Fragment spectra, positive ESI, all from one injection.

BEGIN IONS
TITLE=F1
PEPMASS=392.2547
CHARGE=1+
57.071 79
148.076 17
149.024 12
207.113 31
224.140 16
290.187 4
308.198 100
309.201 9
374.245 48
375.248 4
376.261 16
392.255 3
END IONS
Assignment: Likely formula C21H33N3O4 ([M+H]+, ion C21H34N3O4+). RT 24.5 min.
Assigned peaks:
  m/z 392.255 C21H34N3O4+ precursor
  m/z 374.245 C21H32N3O3+ loss of H2O
  m/z 308.198 C16H26N3O3+ loss of C5H8O
  m/z 290.187 C16H24N3O2+
  m/z 224.140 C11H18N3O2+
  m/z 207.113 C11H15N2O2+
  m/z 149.024 C8H5O3+
  m/z 148.076 C9H10NO+
  m/z 57.071 C4H9+
Structure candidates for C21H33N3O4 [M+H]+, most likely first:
  CC(C)(C)C(=O)Nc1cc(NC(=O)C(C)(C)C)c(O)c(NC(=O)C(C)(C)C)c1 (in silico): 19%
  none of these: 81%

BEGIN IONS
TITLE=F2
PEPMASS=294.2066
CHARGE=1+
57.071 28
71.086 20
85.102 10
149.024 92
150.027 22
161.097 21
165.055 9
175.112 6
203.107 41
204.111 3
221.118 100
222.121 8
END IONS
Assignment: Likely formula C17H24O3 ([M+NH4]+, ion C17H28NO3+). Likely class: Benzene and substituted derivatives. RT 27.7 min.
Assigned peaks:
  m/z 221.118 C13H17O3+ loss of C4H11N
  m/z 175.112 C12H15O+
  m/z 165.055 C9H9O3+
  m/z 161.097 C11H13O+
  m/z 149.024 C8H5O3+
  m/z 85.102 C6H13+
  m/z 71.086 C5H11+
  m/z 57.071 C4H9+

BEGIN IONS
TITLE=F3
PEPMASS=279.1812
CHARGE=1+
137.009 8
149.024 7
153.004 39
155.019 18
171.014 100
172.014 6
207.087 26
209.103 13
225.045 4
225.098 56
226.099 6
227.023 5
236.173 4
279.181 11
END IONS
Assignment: Not annotated. RT 29.0 min.

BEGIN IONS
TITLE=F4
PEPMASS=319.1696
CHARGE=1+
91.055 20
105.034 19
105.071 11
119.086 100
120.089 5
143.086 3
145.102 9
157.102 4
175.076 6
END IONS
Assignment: Ion formula C22H23O2+; adduct and structure open. RT 25.7 min.
Assigned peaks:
  m/z 175.076 C11H11O2+
  m/z 157.102 C12H13+
  m/z 145.102 C11H13+
  m/z 119.086 C9H11+
  m/z 105.071 C8H9+
  m/z 105.034 C7H5O+
  m/z 91.055 C7H7+

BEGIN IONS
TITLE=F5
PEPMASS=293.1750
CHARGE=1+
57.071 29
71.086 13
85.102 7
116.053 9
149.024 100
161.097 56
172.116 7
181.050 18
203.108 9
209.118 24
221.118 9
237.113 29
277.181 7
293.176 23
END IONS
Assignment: Likely formula C17H24O4 ([M+H]+, ion C17H25O4+). Likely class: Benzene and substituted derivatives. RT 28.7 min.
Assigned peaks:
  m/z 293.176 C17H25O4+ precursor
  m/z 237.113 C13H17O4+ loss of C4H8
  m/z 221.118 C13H17O3+ loss of C4H8O
  m/z 209.118 C12H17O3+ loss of C5H8O
  m/z 203.108 C13H15O2+ loss of C4H10O2
  m/z 181.050 C9H9O4+
  m/z 161.097 C11H13O+
  m/z 149.024 C8H5O3+
  m/z 85.102 C6H13+
  m/z 71.086 C5H11+
  m/z 57.071 C4H9+

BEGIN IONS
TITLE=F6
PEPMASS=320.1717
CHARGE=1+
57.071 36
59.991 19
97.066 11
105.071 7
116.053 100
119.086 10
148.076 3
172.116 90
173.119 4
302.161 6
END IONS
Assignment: Likely formula C15H29NO2S2 ([M+H]+, ion C15H30NO2S2+). RT 27.2 min.
Assigned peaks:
  m/z 302.161 C15H28NOS2+ loss of H2O
  m/z 172.116 C9H18NS+
  m/z 119.086 C9H11+
  m/z 116.053 C5H10NS+
  m/z 105.071 C8H9+
  m/z 97.066 C6H9O+
  m/z 59.991 CH2NS+
  m/z 57.071 C4H9+

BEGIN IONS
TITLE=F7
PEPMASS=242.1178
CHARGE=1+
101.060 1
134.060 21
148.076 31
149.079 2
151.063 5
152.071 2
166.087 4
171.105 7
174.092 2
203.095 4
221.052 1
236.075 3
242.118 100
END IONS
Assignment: Ion formula C15H16NO2+; adduct and structure open. RT 25.2 min.
Assigned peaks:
  m/z 242.118 C15H16NO2+ precursor
  m/z 203.095 C12H13NO2+•
  m/z 174.092 C11H12NO+ loss of C4H4O
  m/z 171.105 C12H13N+•
  m/z 166.087 C9H12NO2+ loss of C6H4
  m/z 152.071 C8H10NO2+ loss of C7H6
  m/z 151.063 C8H9NO2+•
  m/z 148.076 C9H10NO+ loss of C6H6O
  m/z 134.060 C8H8NO+

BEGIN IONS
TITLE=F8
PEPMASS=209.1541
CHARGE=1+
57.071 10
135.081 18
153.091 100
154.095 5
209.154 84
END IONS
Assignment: Ion formula C13H21O2+; adduct and structure open. RT 26.5 min.
Assigned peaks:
  m/z 209.154 C13H21O2+ precursor
  m/z 153.091 C9H13O2+ loss of C4H8
  m/z 135.081 C9H11O+ loss of C4H10O
  m/z 57.071 C4H9+

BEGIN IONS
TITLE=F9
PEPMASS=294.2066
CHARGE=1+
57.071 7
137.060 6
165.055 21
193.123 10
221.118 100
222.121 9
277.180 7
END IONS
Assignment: Likely formula C17H24O3 ([M+NH4]+, ion C17H28NO3+). RT 25.9 min.
Assigned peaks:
  m/z 277.180 C17H25O3+ loss of NH3
  m/z 221.118 C13H17O3+ loss of C4H11N
  m/z 193.123 C12H17O2+
  m/z 165.055 C9H9O3+
  m/z 137.060 C8H9O2+
  m/z 57.071 C4H9+

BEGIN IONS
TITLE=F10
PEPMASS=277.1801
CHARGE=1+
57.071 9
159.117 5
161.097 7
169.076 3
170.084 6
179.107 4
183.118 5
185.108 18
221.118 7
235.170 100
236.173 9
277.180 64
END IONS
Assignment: Likely formula C17H24O3 ([M+H]+, ion C17H25O3+). RT 28.6 min.
Assigned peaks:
  m/z 277.180 C17H25O3+ precursor
  m/z 235.170 C15H23O2+ loss of C2H2O
  m/z 183.118 C14H15+ loss of C3H10O3
  m/z 179.107 C11H15O2+ loss of C6H10O
  m/z 161.097 C11H13O+
  m/z 159.117 C12H15+
  m/z 57.071 C4H9+

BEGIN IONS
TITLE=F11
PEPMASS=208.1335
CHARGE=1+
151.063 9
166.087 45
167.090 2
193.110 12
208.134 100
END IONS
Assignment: Ion formula C12H18NO2+; adduct and structure open. RT 23.8 min.
Assigned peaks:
  m/z 208.134 C12H18NO2+ precursor
  m/z 193.110 C11H15NO2+•
  m/z 166.087 C9H12NO2+ loss of C3H6
  m/z 151.063 C8H9NO2+•

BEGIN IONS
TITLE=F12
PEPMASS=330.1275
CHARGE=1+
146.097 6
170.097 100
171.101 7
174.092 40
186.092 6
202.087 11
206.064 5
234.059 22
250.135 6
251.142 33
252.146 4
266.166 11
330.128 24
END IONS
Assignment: Likely formula C17H19N3O2S ([M+H]+, ion C17H20N3O2S+). RT 24.4 min.
Assigned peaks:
  m/z 330.128 C17H20N3O2S+ precursor
  m/z 266.166 C17H20N3+ loss of O2S
  m/z 251.142 C16H17N3+•
  m/z 250.135 C16H16N3+ loss of CH4O2S
  m/z 234.059 C12H12NO2S+ loss of C5H8N2
  m/z 206.064 C11H12NOS+
  m/z 202.087 C12H12NO2+
  m/z 186.092 C12H12NO+
  m/z 174.092 C11H12NO+
  m/z 170.097 C12H12N+
  m/z 146.097 C10H12N+
Structure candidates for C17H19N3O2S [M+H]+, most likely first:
  Cc1cc(C)n(S(=O)(=O)c2cccc3c(N(C)C)cccc23)n1 (in silico): 15%
  none of these: 85%

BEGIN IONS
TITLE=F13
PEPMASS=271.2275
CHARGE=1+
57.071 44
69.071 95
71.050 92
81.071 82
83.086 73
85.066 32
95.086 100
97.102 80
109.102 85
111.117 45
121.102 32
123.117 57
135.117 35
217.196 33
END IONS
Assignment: Level 3: related to FA 16:1, with +O (+15.9949 Da). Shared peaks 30, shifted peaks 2. Formula C16H30O3, [M+H]+. Most simply an extra oxygen (hydroxylated or oxidized form), position undetermined. Treat the relationship as a lead only. RT 27.2 min.
Assigned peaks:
  m/z 135.117 C10H15+
  m/z 123.117 C9H15+
  m/z 121.102 C9H13+
  m/z 111.117 C8H15+
  m/z 109.102 C8H13+
  m/z 97.102 C7H13+
  m/z 95.086 C7H11+
  m/z 85.066 C5H9O+
  m/z 83.086 C6H11+
  m/z 81.071 C6H9+
  m/z 71.050 C4H7O+
  m/z 69.071 C5H9+
  m/z 57.071 C4H9+

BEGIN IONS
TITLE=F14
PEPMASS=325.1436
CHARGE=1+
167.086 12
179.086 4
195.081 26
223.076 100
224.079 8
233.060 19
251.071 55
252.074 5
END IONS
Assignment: Likely formula C20H20O4 ([M+H]+, ion C20H21O4+). RT 26.2 min.
Assigned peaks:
  m/z 251.071 C16H11O3+ loss of C4H10O
  m/z 223.076 C15H11O2+
  m/z 195.081 C14H11O+
  m/z 167.086 C13H11+
Structure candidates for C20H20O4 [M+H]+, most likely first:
  diethyl (E)-2,3-diphenylbut-2-enedioate, CCOC(=O)C(=C(C(=O)OCC)c1ccccc1)c1ccccc1: 18%
  none of these: 82%

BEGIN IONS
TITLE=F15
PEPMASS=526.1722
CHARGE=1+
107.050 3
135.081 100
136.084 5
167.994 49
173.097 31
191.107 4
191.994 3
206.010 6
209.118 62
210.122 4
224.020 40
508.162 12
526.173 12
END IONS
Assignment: Likely formula C28H31NO5S2 ([M+H]+, ion C28H32NO5S2+). RT 23.6 min.
Assigned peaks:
  m/z 526.173 C28H32NO5S2+ precursor
  m/z 508.162 C28H30NO4S2+ loss of H2O
  m/z 224.020 C10H10NOS2+
  m/z 209.118 C12H17O3+
  m/z 173.097 C12H13O+
  m/z 135.081 C9H11O+
Structure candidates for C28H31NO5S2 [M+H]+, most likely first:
  CC(C)(c1ccc(OCC(O)CO)cc1)c1ccc(OCC(O)CSc2nc3ccccc3s2)cc1 (in silico): 22%
  none of these: 78%

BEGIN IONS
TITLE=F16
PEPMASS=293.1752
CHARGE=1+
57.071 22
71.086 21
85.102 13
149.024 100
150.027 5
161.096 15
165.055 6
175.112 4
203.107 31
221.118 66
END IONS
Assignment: Likely formula C17H24O4 ([M+H]+, ion C17H25O4+). Likely class: Benzene and substituted derivatives. RT 27.5 min.
Assigned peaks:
  m/z 221.118 C13H17O3+ loss of C4H8O
  m/z 203.107 C13H15O2+ loss of C4H10O2
  m/z 175.112 C12H15O+
  m/z 165.055 C9H9O3+
  m/z 161.096 C11H13O+
  m/z 149.024 C8H5O3+
  m/z 85.102 C6H13+
  m/z 71.086 C5H11+
  m/z 57.071 C4H9+
Structure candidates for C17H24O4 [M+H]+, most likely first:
  monoisononyl phthalate, CC(C)CCCCCCOC(=O)c1ccccc1C(=O)O: 11%
  2-nonoxycarbonylbenzoic acid, CCCCCCCCCOC(=O)c1ccccc1C(=O)O: 9%
  none of these: 80%

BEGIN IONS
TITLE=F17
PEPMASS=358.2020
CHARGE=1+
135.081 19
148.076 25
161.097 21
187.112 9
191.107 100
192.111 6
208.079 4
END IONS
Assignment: Ion formula C21H28NO4+; adduct and structure open. RT 24.9 min.
Assigned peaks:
  m/z 191.107 C12H15O2+
  m/z 187.112 C13H15O+
  m/z 161.097 C11H13O+
  m/z 135.081 C9H11O+

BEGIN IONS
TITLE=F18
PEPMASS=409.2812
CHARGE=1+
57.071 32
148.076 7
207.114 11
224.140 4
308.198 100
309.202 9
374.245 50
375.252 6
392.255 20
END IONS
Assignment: Tentative composition C21H37N4O4+. RT 24.0 min.
Assigned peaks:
  m/z 392.255 C21H34N3O4+ loss of NH3
  m/z 374.245 C21H32N3O3+ loss of H2O + NH3
  m/z 308.198 C16H26N3O3+
  m/z 207.114 C11H15N2O2+
  m/z 148.076 C9H10NO+
  m/z 57.071 C4H9+

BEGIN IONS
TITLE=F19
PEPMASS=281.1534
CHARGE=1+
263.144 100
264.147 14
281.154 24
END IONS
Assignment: Likely formula C19H20O2 ([M+H]+, ion C19H21O2+). RT 26.6 min.
Assigned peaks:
  m/z 281.154 C19H21O2+ precursor
  m/z 263.144 C19H19O+ loss of H2O

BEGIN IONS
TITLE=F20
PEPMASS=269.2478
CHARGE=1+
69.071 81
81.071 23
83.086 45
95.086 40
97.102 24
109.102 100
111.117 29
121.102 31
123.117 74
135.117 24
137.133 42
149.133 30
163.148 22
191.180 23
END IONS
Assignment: Likely formula C17H32O2 ([M+H]+, ion C17H33O2+). RT 28.8 min.
Assigned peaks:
  m/z 191.180 C14H23+ loss of C3H10O2
  m/z 137.133 C10H17+
  m/z 135.117 C10H15+
  m/z 123.117 C9H15+
  m/z 121.102 C9H13+
  m/z 111.117 C8H15+
  m/z 109.102 C8H13+
  m/z 97.102 C7H13+
  m/z 95.086 C7H11+
  m/z 83.086 C6H11+
  m/z 81.071 C6H9+
  m/z 69.071 C5H9+
Structure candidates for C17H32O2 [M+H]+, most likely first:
  CC(O)CC1C(C)(O)CCC2C(C)(C)CCCC21C: 16%
  none of these: 84%

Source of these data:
Sample metadata: run type: blank; method: hydroxyl derivatization
Title: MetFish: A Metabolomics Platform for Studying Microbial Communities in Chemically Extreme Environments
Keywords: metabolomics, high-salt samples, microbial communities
